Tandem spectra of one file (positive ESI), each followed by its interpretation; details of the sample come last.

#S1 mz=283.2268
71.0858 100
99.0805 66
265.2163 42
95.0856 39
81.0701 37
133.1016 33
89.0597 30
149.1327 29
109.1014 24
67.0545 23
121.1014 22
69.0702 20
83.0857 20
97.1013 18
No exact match. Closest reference: FA 18:2;O ([M+H]+ 297.2424), shifted by -14.0157 (-CH2). (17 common, 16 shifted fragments) That gives C17H30O3 ([M+H]+). Most simply one CH2 fewer (demethylated form or lower homolog), position undetermined. The link is tentative. RT = 4.6 min.
Peaks:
67.0545 C5H7+
69.0702 C5H9+
71.0858 C5H11+
81.0701 C6H9+
83.0857 C6H11+
95.0856 C7H11+
97.1013 C7H13+
99.0805 C6H11O+
109.1014 C8H13+
133.1016 C10H13+
149.1327 C11H17+
265.2163 C17H29O2+ loss of H2O

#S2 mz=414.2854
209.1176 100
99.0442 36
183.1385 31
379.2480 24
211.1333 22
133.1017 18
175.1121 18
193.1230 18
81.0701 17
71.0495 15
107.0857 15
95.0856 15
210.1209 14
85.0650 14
Ion C22H40NO6+, likely [M+NH4]+ of C22H36O6; structure open. (p = 0.96). RT = 4.3 min.
Peaks:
71.0495 C4H7O+
81.0701 C6H9+
85.0650 C5H9O+
95.0856 C7H11+
99.0442 C5H7O2+
107.0857 C8H11+
133.1017 C10H13+
175.1121 C12H15O+
183.1385 C11H19O2+
193.1230 C12H17O2+
209.1176 C12H17O3+
211.1333 C12H19O3+
379.2480 C22H35O5+ loss of H2O + NH3

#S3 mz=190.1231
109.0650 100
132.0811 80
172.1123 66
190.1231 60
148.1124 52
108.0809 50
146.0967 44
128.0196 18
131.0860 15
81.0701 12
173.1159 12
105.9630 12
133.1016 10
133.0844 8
Ion C12H16NO+, likely [M+H]+ of C12H15NO; structure open. (p = 0.88). RT = 4.2 min.
Peaks:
81.0701 C6H9+
108.0809 C7H10N+ loss of C5H6O
109.0650 C7H9O+ loss of C5H7N
131.0860 C10H11+ loss of C2H5NO
132.0811 C9H10N+ loss of C3H6O
133.1016 C10H13+ loss of C2H3NO
146.0967 C10H12N+ loss of C2H4O
148.1124 C10H14N+ loss of C2H2O
172.1123 C12H14N+ loss of H2O
190.1231 C12H16NO+ precursor

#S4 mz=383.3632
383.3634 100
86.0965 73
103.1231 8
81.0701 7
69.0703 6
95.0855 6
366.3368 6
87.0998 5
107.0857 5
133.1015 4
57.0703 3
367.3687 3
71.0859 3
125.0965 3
Ion C23H47N2O2+, likely [M+H]+ of C23H46N2O2; structure open. (p = 0.89). RT = 4.7 min.
Peaks:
57.0703 C4H9+
69.0703 C5H9+
71.0859 C5H11+
81.0701 C6H9+
86.0965 C5H12N+
95.0855 C7H11+
103.1231 C5H15N2+
107.0857 C8H11+
125.0965 C8H13O+
133.1015 C10H13+
366.3368 C23H44NO2+ loss of NH3
383.3634 C23H47N2O2+ precursor

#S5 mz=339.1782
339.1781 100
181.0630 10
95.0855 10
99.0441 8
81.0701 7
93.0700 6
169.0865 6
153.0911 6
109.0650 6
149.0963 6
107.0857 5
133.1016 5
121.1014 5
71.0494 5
Ion C16H28NaO6+, likely [M+Na]+ of C16H28O6; structure open. This ion alone may not settle the call. (p = 0.92). RT = 4.1 min.
Peaks:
71.0494 C4H7O+
81.0701 C6H9+
93.0700 C7H9+
95.0855 C7H11+
99.0441 C5H7O2+
107.0857 C8H11+
109.0650 C7H9O+
133.1016 C10H13+
149.0963 C10H13O+
153.0911 C9H13O2+
169.0865 C9H13O3+
339.1781 C16H28NaO6+ precursor

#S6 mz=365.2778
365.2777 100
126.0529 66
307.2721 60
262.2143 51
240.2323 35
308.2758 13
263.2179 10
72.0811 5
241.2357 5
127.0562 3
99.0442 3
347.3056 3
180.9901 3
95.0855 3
Lauramidopropyl betaine, CCCCCCCCCCCC(=O)NCCC[N+](C)(C)CC(=O)[O-] or a close isomer (C19H38N2O3, [M+Na]+). Class: Carboxylic acids and derivatives. (p = 0.91). RT = 4.2 min.
Ranked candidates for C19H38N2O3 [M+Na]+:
Lauramidopropyl betaine, CCCCCCCCCCCC(=O)NCCC[N+](C)(C)CC(=O)[O-] 91%
other 9%
Peaks:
72.0811 C4H10N+
99.0442 C5H7O2+
126.0529 C4H9NNaO2+
240.2323 C15H30NO+
262.2143 C15H29NNaO+
307.2721 C17H36N2NaO+ loss of C2H2O2
365.2777 C19H38N2NaO3+ precursor

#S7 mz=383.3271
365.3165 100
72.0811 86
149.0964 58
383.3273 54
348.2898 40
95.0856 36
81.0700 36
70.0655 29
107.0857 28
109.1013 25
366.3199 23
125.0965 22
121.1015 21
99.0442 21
Ion C22H43N2O3+, likely [M+H]+ of C22H42N2O3; structure open. (p = 0.78). RT = 4.3 min.
Peaks:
70.0655 C4H8N+
72.0811 C4H10N+
81.0700 C6H9+
95.0856 C7H11+
99.0442 C5H7O2+
107.0857 C8H11+
109.1013 C8H13+
125.0965 C8H13O+
149.0964 C10H13O+
348.2898 C22H38NO2+ loss of H2O + NH3
365.3165 C22H41N2O2+ loss of H2O
383.3273 C22H43N2O3+ precursor

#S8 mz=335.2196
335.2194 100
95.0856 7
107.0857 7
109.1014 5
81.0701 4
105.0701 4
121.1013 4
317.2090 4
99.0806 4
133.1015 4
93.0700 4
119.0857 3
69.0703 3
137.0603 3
The ion is C18H32NaO4+. This ion alone may not settle the call. (p = 0.97). RT = 4.3 min.
Peaks:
69.0703 C5H9+
81.0701 C6H9+
93.0700 C7H9+
95.0856 C7H11+
99.0806 C6H11O+
105.0701 C8H9+
107.0857 C8H11+
109.1014 C8H13+
119.0857 C9H11+
133.1015 C10H13+
137.0603 C8H9O2+
317.2090 C18H30NaO3+ loss of H2O
335.2194 C18H32NaO4+ precursor

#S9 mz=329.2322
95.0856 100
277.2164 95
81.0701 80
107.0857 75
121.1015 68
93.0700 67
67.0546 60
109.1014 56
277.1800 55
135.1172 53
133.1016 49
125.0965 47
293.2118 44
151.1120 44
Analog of FA 18:1;O2; mass difference +13.9793, +O -H2. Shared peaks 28, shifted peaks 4. Ion C18H33O5+, neutral C18H32O5. The formula is firmer than the structure. RT = 4.2 min.
Peaks:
67.0546 C5H7+
81.0701 C6H9+
93.0700 C7H9+
95.0856 C7H11+
107.0857 C8H11+
109.1014 C8H13+
125.0965 C8H13O+
135.1172 C10H15+
151.1120 C10H15O+
293.2118 C18H29O3+ loss of 2 H2O

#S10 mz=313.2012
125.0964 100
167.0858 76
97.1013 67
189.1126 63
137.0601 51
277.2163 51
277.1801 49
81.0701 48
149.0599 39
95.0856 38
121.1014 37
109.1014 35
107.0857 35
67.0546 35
Tentative composition C17H29O5+. (p = 0.88). RT = 4.4 min.
Peaks:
67.0546 C5H7+
81.0701 C6H9+
95.0856 C7H11+
97.1013 C7H13+
107.0857 C8H11+
109.1014 C8H13+
125.0964 C8H13O+
137.0601 C8H9O2+
149.0599 C9H9O2+
167.0858 C13H11+
189.1126 C9H17O4+
277.1801 C17H25O3+ loss of 2 H2O

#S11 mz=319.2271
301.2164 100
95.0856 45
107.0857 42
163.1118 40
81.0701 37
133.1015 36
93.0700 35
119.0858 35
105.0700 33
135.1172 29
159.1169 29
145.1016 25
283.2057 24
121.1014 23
The ion is C20H31O3+. (p = 1.00). RT = 4.2 min.
Peaks:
81.0701 C6H9+
93.0700 C7H9+
95.0856 C7H11+
105.0700 C8H9+
107.0857 C8H11+
119.0858 C9H11+
133.1015 C10H13+
135.1172 C10H15+
145.1016 C11H13+
159.1169 C12H15+
163.1118 C11H15O+
283.2057 C20H27O+ loss of 2 H2O
301.2164 C20H29O2+ loss of H2O

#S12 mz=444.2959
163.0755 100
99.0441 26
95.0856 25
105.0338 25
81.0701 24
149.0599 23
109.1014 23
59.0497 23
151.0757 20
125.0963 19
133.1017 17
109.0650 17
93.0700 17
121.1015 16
Tentative composition C23H42NO7+. (p = 0.81). RT = 4.3 min.
Peaks:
59.0497 C3H7O+
81.0701 C6H9+
93.0700 C7H9+
95.0856 C7H11+
99.0441 C5H7O2+
105.0338 C7H5O+
109.0650 C7H9O+
109.1014 C8H13+
125.0963 C8H13O+
133.1017 C10H13+
149.0599 C9H9O2+
151.0757 C9H11O2+
163.0755 C10H11O2+

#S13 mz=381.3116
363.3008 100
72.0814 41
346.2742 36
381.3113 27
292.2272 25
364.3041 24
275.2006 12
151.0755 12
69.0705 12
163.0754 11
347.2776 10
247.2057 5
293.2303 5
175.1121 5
Ion C22H41N2O3+, likely [M+H]+ of C22H40N2O3; structure open. (p = 0.94). RT = 4.2 min.
Peaks:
69.0705 C5H9+
72.0814 C4H10N+
151.0755 C9H11O2+
163.0754 C10H11O2+
175.1121 C12H15O+
247.2057 C17H27O+
292.2272 C18H30NO2+ loss of C4H11NO
346.2742 C22H36NO2+ loss of H2O + NH3
363.3008 C22H39N2O2+ loss of H2O
381.3113 C22H41N2O3+ precursor

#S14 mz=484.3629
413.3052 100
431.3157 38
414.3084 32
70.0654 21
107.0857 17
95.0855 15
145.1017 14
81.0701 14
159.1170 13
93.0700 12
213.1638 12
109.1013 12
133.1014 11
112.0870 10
The ion is C27H50NO6+. Class: Steroids and steroid derivatives. (p = 0.99). RT = 4.5 min.
Peaks:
81.0701 C6H9+
93.0700 C7H9+
95.0855 C7H11+
107.0857 C8H11+
109.1013 C8H13+
133.1014 C10H13+
145.1017 C11H13+
159.1170 C12H15+
213.1638 C16H21+
413.3052 C27H41O3+ loss of H9NO3
431.3157 C27H43O4+ loss of 2 H2O + NH3

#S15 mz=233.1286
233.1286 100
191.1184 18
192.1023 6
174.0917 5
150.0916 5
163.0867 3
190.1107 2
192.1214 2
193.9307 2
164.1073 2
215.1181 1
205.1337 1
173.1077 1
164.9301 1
The ion is C13H17N2O2+. (p = 1.00). RT = 4.4 min.
Peaks:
150.0916 C9H12NO+ loss of C4H5NO
163.0867 C9H11N2O+ loss of C4H6O
164.1073 C10H14NO+ loss of C3H3NO
173.1077 C11H13N2+ loss of C2H4O2
174.0917 C11H12NO+ loss of C2H5NO
190.1107 C11H14N2O+•
191.1184 C11H15N2O+ loss of C2H2O
192.1023 C11H14NO2+ loss of C2H3N
205.1337 C12H17N2O+ loss of CO
215.1181 C13H15N2O+ loss of H2O
233.1286 C13H17N2O2+ precursor

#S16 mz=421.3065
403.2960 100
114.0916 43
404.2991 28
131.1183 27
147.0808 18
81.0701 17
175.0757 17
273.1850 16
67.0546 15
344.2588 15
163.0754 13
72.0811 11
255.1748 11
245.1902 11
Ion C24H41N2O4+, likely [M+H]+ of C24H40N2O4; structure open. (p = 0.83). RT = 4.5 min.
Peaks:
67.0546 C5H7+
72.0811 C4H10N+
81.0701 C6H9+
114.0916 C6H12NO+
131.1183 C6H15N2O+
147.0808 C10H11O+
163.0754 C10H11O2+
175.0757 C11H11O2+
245.1902 C17H25O+
273.1850 C18H25O2+
344.2588 C22H34NO2+ loss of C2H7NO2
403.2960 C24H39N2O3+ loss of H2O

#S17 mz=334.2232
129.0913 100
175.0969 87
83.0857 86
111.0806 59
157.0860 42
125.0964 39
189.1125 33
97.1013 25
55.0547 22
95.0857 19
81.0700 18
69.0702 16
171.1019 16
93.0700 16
Ion C16H32NO6+, likely [M+NH4]+ of C16H28O6; structure open. (p = 0.98). RT = 4.2 min.
Peaks:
55.0547 C4H7+
69.0702 C5H9+
81.0700 C6H9+
83.0857 C6H11+
93.0700 C7H9+
95.0857 C7H11+
97.1013 C7H13+
111.0806 C7H11O+
125.0964 C8H13O+
129.0913 C7H13O2+
157.0860 C8H13O3+
171.1019 C9H15O3+
175.0969 C8H15O4+
189.1125 C9H17O4+

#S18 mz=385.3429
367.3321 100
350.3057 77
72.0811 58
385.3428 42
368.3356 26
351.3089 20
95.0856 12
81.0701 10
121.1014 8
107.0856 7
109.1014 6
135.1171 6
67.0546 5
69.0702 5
Ion C22H45N2O3+, likely [M+H]+ of C22H44N2O3; structure open. (p = 0.97). RT = 4.2 min.
Peaks:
67.0546 C5H7+
69.0702 C5H9+
72.0811 C4H10N+
81.0701 C6H9+
95.0856 C7H11+
107.0856 C8H11+
109.1014 C8H13+
135.1171 C10H15+
350.3057 C22H40NO2+ loss of H2O + NH3
367.3321 C22H43N2O2+ loss of H2O
385.3428 C22H45N2O3+ precursor

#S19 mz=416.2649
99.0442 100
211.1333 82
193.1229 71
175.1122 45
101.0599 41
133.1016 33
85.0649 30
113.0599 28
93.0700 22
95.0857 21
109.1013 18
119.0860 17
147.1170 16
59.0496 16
Ion C21H38NO7+, likely [M+NH4]+ of C21H34O7; structure open. (p = 0.95). RT = 4.3 min.
Peaks:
59.0496 C3H7O+
85.0649 C5H9O+
93.0700 C7H9+
95.0857 C7H11+
99.0442 C5H7O2+
101.0599 C5H9O2+
109.1013 C8H13+
113.0599 C6H9O2+
119.0860 C9H11+
133.1016 C10H13+
147.1170 C11H15+
175.1122 C12H15O+
193.1229 C12H17O2+
211.1333 C12H19O3+

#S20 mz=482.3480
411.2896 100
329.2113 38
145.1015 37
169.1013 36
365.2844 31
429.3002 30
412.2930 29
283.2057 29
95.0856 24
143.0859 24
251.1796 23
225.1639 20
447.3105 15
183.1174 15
Ion C27H48NO6+, likely [M+NH4]+ of C27H44O6; structure open. Class: Steroids and steroid derivatives. (p = 0.94). RT = 4.2 min.
Ranked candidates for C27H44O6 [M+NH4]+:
Ecdysone, CC(C(O)CCC(C)(C)O)C1CCC2(O)C3=CC(=O)C4CC(O)C(O)CC4(C)C3CCC12C 15%
Ponasterone A, CC(C)CCC(O)C(C)(O)C1CCC2(O)C3=CC(=O)C4CC(O)C(O)CC4(C)C3CCC12C 8%
CC(=CCCC(C)C1CCC2C3C(O)CC4CC(O)CC(O)C4(C)C3CC(O)C12C)C(=O)O 3%
other 74%
Peaks:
95.0856 C7H11+
143.0859 C11H11+
145.1015 C11H13+
169.1013 C13H13+
183.1174 C14H15+
225.1639 C17H21+
251.1796 C19H23+
365.2844 C26H37O+
411.2896 C27H39O3+ loss of H9NO3
429.3002 C27H41O4+ loss of 2 H2O + NH3
447.3105 C27H43O5+ loss of H2O + NH3

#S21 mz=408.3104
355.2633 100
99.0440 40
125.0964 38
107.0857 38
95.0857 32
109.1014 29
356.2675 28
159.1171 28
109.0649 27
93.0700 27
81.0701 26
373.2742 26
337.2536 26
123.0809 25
Ion C24H42NO4+, likely [M+NH4]+ of C24H38O4; structure open. (p = 1.00). RT = 4.2 min.
Ranked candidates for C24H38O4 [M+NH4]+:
Apocholic acid, CC(CCC(=O)O)C1CCC2=C3CCC4CC(O)CCC4(C)C3CC(O)C21C 30%
7alpha-hydroxy-3-oxo-5beta-cholan-24-oate, CC(CCC(=O)O)C1CCC2C3C(O)CC4CC(=O)CCC4(C)C3CCC12C 14%
CC(CCC(=O)O)C1CCC2C(=CC=C3CC(O)CC(O)C3C)CCCC21C 11%
3beta,6beta-Dihydroxychol-4-en-24-oic Acid, CC(CCC(=O)O)C1CCC2C3CC(O)C4=CC(O)CCC4(C)C3CCC12C 11%
CC1CCC(O)(O)CC1=CC=C1CCCC2(C)C1CCC2C(C)CCC(=O)O 7%
other 27%
Peaks:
81.0701 C6H9+
93.0700 C7H9+
95.0857 C7H11+
99.0440 C5H7O2+
107.0857 C8H11+
109.0649 C7H9O+
109.1014 C8H13+
123.0809 C8H11O+
125.0964 C8H13O+
159.1171 C12H15+
337.2536 C24H33O+ loss of H9NO3
355.2633 C24H35O2+ loss of 2 H2O + NH3
373.2742 C24H37O3+ loss of H2O + NH3

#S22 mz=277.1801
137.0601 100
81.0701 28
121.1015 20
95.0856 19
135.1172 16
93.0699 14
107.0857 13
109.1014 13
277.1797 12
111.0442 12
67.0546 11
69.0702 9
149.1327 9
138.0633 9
The ion is C17H25O3+. (p = 1.00). RT = 4.4 min.
Peaks:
67.0546 C5H7+
69.0702 C5H9+
81.0701 C6H9+
93.0699 C7H9+
95.0856 C7H11+
107.0857 C8H11+
109.1014 C8H13+
111.0442 C6H7O2+
135.1172 C10H15+
137.0601 C8H9O2+
149.1327 C11H17+
277.1797 C17H25O3+ precursor

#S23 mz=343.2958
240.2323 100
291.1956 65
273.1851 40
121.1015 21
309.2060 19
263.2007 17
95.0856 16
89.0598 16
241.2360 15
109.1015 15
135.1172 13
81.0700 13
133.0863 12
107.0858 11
The ion is C19H39N2O3+. (p = 1.00). RT = 4.4 min.
Peaks:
81.0700 C6H9+
95.0856 C7H11+
107.0858 C8H11+
109.1015 C8H13+
135.1172 C10H15+
240.2323 C15H30NO+

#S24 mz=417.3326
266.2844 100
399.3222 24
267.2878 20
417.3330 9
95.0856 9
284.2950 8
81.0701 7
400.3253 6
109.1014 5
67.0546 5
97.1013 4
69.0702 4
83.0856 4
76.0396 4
Tentative composition C22H45N2O5+. (p = 0.61). RT = 4.3 min.
Peaks:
67.0546 C5H7+
81.0701 C6H9+
95.0856 C7H11+
97.1013 C7H13+
109.1014 C8H13+
266.2844 C18H36N+
284.2950 C18H38NO+
399.3222 C22H43N2O4+ loss of H2O
417.3330 C22H45N2O5+ precursor

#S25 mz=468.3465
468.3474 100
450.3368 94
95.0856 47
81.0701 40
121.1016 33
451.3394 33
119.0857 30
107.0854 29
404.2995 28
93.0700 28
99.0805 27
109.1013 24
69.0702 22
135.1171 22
The ion is C30H46NO3+. (p = 0.95). RT = 4.5 min.
Peaks:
69.0702 C5H9+
81.0701 C6H9+
93.0700 C7H9+
95.0856 C7H11+
99.0805 C6H11O+
107.0854 C8H11+
109.1013 C8H13+
119.0857 C9H11+
135.1171 C10H15+
450.3368 C30H44NO2+ loss of H2O
468.3474 C30H46NO3+ precursor

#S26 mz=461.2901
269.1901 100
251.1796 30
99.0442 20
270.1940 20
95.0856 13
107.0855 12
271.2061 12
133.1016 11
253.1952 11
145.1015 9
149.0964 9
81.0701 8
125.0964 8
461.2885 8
Tentative composition C27H41O6+. (p = 0.75). RT = 4.4 min.
Peaks:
81.0701 C6H9+
95.0856 C7H11+
99.0442 C5H7O2+
107.0855 C8H11+
125.0964 C8H13O+
133.1016 C10H13+
145.1015 C11H13+
149.0964 C10H13O+
251.1796 C19H23+
253.1952 C19H25+
269.1901 C19H25O+
271.2061 C19H27O+
461.2885 C27H41O6+ precursor

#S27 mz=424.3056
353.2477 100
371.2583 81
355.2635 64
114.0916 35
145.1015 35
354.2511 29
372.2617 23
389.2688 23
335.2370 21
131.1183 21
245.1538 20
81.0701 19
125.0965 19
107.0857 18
The ion is C24H42NO5+. Class: Steroids and steroid derivatives. (p = 0.99). RT = 4.2 min.
Peaks:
81.0701 C6H9+
107.0857 C8H11+
125.0965 C8H13O+
145.1015 C11H13+
335.2370 C24H31O+ loss of H11NO4
353.2477 C24H33O2+ loss of H9NO3
371.2583 C24H35O3+ loss of 2 H2O + NH3
389.2688 C24H37O4+ loss of H2O + NH3

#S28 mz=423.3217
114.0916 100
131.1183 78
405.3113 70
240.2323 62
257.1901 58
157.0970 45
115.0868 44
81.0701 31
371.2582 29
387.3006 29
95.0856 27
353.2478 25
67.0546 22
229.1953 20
Ion C24H43N2O4+, likely [M+H]+ of C24H42N2O4; structure open. (p = 0.86). RT = 4.2 min.
Peaks:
67.0546 C5H7+
81.0701 C6H9+
95.0856 C7H11+
114.0916 C6H12NO+
115.0868 C5H11N2O+
131.1183 C6H15N2O+
157.0970 C7H13N2O2+
229.1953 C17H25+
240.2323 C15H30NO+
387.3006 C24H39N2O2+ loss of 2 H2O
405.3113 C24H41N2O3+ loss of H2O

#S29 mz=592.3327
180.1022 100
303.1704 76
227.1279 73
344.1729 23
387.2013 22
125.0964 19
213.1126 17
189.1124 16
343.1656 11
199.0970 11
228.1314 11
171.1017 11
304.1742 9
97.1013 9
The ion is C28H50NO12+. (p = 0.98). RT = 4.5 min.
Peaks:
97.1013 C7H13+
125.0964 C8H13O+
171.1017 C9H15O3+
180.1022 C10H14NO2+
189.1124 C9H17O4+
199.0970 C10H15O4+
213.1126 C11H17O4+
227.1279 C12H19O4+
387.2013 C19H31O8+

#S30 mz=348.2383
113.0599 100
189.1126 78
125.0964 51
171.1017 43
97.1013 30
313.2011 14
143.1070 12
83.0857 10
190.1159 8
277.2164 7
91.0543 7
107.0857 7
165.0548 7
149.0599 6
Ion C17H34NO6+, likely [M+NH4]+ of C17H30O6; structure open. Class: Fatty Acyls. (p = 0.96). RT = 4.4 min.
Peaks:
83.0857 C6H11+
91.0543 C7H7+
97.1013 C7H13+
107.0857 C8H11+
113.0599 C6H9O2+
125.0964 C8H13O+
143.1070 C8H15O2+
149.0599 C9H9O2+
165.0548 C9H9O3+
171.1017 C9H15O3+
189.1126 C9H17O4+
313.2011 C17H29O5+ loss of H2O + NH3

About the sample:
Organism: Homo sapiens
Instrument: Q Exactive
Study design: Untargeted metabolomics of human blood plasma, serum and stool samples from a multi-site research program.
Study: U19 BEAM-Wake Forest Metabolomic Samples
Tags: Serum, Plasma, Fecal
